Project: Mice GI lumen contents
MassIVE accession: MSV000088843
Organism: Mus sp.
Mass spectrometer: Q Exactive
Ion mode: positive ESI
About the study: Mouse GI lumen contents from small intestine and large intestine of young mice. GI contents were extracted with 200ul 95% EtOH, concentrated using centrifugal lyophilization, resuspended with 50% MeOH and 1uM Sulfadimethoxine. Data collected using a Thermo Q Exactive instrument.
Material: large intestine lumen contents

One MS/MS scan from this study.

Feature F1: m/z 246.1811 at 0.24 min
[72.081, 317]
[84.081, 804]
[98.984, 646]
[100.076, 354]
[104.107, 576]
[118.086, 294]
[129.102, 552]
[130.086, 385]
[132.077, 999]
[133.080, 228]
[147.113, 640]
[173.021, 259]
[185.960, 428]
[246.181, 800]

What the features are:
F1 (246.1811): Likely formula C11H23N3O3 ([M+H]+, ion C11H24N3O3+). Likely class: Carboxylic acids and derivatives.
Structure candidates for C11H23N3O3 [M+H]+, most likely first: Valyllysine, CC(C)C(N)C(=O)NC(CCCCN)C(=O)O, p=25%; Lysylvaline, CC(C)C(NC(=O)C(N)CCCCN)C(=O)O, p=9%; not listed, p=66%
Annotated peaks: 246.181 precursor; 147.113 C6H15N2O2+; 132.077 C4H10N3O2+; 130.086 C6H12NO2+; 129.102 C6H13N2O+; 118.086 C5H12NO2+; 104.107 C5H14NO+; 100.076 C5H10NO+; 84.081 C5H10N+; 72.081 C4H10N+
